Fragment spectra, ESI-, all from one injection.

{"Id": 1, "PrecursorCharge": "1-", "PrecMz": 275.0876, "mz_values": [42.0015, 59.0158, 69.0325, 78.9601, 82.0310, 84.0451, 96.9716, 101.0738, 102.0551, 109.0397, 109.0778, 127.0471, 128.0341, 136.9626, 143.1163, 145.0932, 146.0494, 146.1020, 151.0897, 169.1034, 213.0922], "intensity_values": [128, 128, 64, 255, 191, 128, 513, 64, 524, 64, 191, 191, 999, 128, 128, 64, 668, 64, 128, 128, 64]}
Composition C10H15N2O7-; not identified further. Likely class: Carboxylic acids and derivatives. Confidence 0.99. Observed at 7.8 min.
Annotated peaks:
  82.0310 C4H4NO-
  84.0451 C4H6NO-
  102.0551 C4H8NO2-
  109.0397 C5H5N2O-
  109.0778 C6H9N2-
  128.0341 C5H6NO3-

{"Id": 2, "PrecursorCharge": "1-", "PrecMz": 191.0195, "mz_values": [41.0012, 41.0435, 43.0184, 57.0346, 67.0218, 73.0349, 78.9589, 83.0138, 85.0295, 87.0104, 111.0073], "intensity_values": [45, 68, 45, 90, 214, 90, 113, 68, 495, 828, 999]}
Citric acid, C6H8O7, [M-H]-, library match (level 2). SMILES O=C(O)CC(O)(CC(=O)O)C(=O)O. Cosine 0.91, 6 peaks. Observed at 7.8 min.
Annotated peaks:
  57.0346 C3H5O-
  85.0295 C4H5O2-
  111.0073 C5H3O3- (CH4O4 lost)

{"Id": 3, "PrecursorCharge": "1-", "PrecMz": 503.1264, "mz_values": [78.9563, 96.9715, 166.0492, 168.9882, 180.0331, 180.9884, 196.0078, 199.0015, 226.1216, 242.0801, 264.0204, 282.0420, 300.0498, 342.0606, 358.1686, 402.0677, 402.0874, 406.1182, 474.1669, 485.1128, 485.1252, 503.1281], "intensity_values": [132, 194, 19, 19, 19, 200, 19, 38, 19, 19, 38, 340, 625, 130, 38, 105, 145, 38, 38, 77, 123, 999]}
Ion C16H28N2O14P-, likely [M-H]- of C16H29N2O14P; structure open. Confidence 0.93. Observed at 7.8 min.
Ranked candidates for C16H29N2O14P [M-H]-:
  diacetylchitobiose-6'-phosphate, CC(=O)NC1C(O)OC(CO)C(OC2OC(COP(=O)(O)O)C(O)C(O)C2NC(C)=O)C1O (0.08)
  alpha-ManpAc-(1-P-6)-ManpAc, CC(=O)NC1C(O)OC(COP(=O)(O)OC2OC(CO)C(O)C(O)C2NC(C)=O)C(O)C1O (0.05)
  not listed (0.87)
Annotated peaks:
  300.0498 C8H15NO9P-
  342.0606 C10H17NO10P-
  358.1686 C13H28NO10-
  485.1128 C16H26N2O13P- (H2O lost)
  503.1281 C16H28N2O14P- precursor

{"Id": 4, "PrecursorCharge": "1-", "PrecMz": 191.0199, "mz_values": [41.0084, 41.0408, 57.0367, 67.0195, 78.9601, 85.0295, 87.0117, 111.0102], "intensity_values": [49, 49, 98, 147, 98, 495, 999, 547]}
C6H8O7, seen as [M-H]-. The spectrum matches Citric acid, O=C(O)CC(O)(CC(=O)O)C(=O)O (MSI level 2). Isomers are not excluded. (Carboxylic acids and derivatives). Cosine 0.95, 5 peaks. Observed at 7.7 min.
Annotated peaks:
  67.0195 C4H3O-
  85.0295 C4H5O2-
  111.0102 C5H3O3- (CH4O4 lost)

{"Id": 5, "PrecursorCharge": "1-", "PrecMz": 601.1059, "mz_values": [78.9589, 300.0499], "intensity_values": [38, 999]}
Composition C16H31N2O18P2-; not identified further. Likely class: Organooxygen compounds. Confidence 0.98. Observed at 7.6 min.

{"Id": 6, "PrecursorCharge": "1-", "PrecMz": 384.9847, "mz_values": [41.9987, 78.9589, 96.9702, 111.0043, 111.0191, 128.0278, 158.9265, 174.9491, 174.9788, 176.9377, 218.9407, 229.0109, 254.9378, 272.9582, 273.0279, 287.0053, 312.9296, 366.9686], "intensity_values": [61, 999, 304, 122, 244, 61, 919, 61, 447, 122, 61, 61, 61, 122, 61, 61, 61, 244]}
Ion C9H11N2O11P2-, likely [M-H]- of C9H12N2O11P2; structure open. Confidence 0.90. Observed at 7.8 min.
Ranked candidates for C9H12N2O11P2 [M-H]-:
  O=c1ccn(C2OC(COP(=O)(O)OP(=O)(O)O)=CC2O)c(=O)[nH]1 (0.30)
  O=C1CC(n2ccc(=O)[nH]c2=O)OC1COP(=O)(O)OP(=O)(O)O (0.30)
  O=c1ccn(C2OC(COP(=O)(O)O)C3OP(=O)(O)OC32)c(=O)[nH]1 (0.04)
  not listed (0.36)
Annotated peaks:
  41.9987 CNO-
  78.9589 O3P-
  96.9702 H2O4P-
  111.0191 C4H3N2O2-
  174.9788 C5H4O5P-
  272.9582 C5H7O9P2-
  287.0053 C9H8N2O7P- (H3PO4 lost)
  312.9296 C5H3N2O10P2- (C4H8O lost)

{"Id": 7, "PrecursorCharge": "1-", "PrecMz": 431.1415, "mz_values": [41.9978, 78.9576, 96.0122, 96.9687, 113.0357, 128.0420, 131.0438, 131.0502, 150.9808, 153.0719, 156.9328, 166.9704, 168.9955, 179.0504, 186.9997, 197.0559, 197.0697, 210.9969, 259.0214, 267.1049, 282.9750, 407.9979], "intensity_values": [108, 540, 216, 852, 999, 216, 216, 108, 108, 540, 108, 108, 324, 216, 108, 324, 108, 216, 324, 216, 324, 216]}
Composition C16H23N4O10-; not identified further. Another ion of the same compound would help confirm this. Confidence 0.92. Observed at 7.8 min.
Annotated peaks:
  41.9978 CNO-
  113.0357 C4H5N2O2-
  131.0502 C9H7O-
  153.0719 C12H9-
  179.0504 C13H7O-
  186.9997 C5H3N2O6-
  197.0559 C8H9N2O4-
  259.0214 C8H7N2O8-

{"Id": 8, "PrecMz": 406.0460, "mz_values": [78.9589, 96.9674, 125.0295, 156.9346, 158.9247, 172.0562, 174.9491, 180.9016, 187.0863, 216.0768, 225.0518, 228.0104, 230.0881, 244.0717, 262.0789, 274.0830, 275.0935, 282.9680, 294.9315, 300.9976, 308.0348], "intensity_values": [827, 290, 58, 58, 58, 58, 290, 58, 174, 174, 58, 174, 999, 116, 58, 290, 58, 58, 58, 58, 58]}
No confident match or formula. Observed at 7.8 min.

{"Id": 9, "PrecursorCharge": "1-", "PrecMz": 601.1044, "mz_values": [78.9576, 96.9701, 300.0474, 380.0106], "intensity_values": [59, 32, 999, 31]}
Composition C16H31N2O18P2-; not identified further. Likely class: Organooxygen compounds. Confidence 0.98. Observed at 7.6 min.
Annotated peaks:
  78.9576 O3P-
  300.0474 C8H15NO9P-

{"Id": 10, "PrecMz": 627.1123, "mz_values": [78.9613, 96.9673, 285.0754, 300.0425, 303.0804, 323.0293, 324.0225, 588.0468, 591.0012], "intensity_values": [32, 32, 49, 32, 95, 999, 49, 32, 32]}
No annotation. Observed at 7.6 min.

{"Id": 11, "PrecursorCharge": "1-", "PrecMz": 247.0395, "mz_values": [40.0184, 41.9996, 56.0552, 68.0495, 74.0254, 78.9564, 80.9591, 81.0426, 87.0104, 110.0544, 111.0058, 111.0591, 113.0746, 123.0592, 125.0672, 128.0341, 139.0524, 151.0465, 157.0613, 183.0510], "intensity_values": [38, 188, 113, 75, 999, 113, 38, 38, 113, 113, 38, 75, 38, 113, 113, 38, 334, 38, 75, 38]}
Ion C8H11N2O5S-, likely [M-H]- of C8H12N2O5S; structure open. Likely class: Carboxylic acids and derivatives. Confidence 0.97. Observed at 7.7 min.
Annotated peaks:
  41.9996 CNO-
  68.0495 C4H6N-
  74.0254 C2H4NO2-
  139.0524 C6H7N2O2-
  157.0613 C6H9N2O3- (C2H2O2S lost)

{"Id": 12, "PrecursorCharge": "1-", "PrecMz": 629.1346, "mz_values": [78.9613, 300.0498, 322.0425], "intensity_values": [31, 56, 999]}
Ion C20H30N4O17P-, likely [M-H]- of C20H31N4O17P; structure open. Confidence 0.97. Observed at 7.8 min.
Ranked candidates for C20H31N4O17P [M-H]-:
  CMP-N-glycoloyl-beta-neuraminic acid, Nc1ccn(C2OC(COP(=O)(O)OC3(C(=O)O)CC(O)C(NC(=O)CO)C(C(O)C(O)CO)O3)C(O)C2O)c(=O)n1 (0.49)
  Nc1ccn(C2OC(COP(=O)(O)OCC(O)C(O)C3OC(O)(C(=O)O)CC(O)C3NC(=O)CO)C(O)C2O)c(=O)n1 (0.04)
  CC(=O)NC1C(O)CC(OOP(=O)(O)OCC2OC(n3ccc(N)nc3=O)C(O)C2O)(C(=O)O)OC1C(O)C(O)CO (0.03)
  not listed (0.44)

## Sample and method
Sample origin: Homo sapiens
MS platform: ABI Sciex 6600 TripleTOF
Preparation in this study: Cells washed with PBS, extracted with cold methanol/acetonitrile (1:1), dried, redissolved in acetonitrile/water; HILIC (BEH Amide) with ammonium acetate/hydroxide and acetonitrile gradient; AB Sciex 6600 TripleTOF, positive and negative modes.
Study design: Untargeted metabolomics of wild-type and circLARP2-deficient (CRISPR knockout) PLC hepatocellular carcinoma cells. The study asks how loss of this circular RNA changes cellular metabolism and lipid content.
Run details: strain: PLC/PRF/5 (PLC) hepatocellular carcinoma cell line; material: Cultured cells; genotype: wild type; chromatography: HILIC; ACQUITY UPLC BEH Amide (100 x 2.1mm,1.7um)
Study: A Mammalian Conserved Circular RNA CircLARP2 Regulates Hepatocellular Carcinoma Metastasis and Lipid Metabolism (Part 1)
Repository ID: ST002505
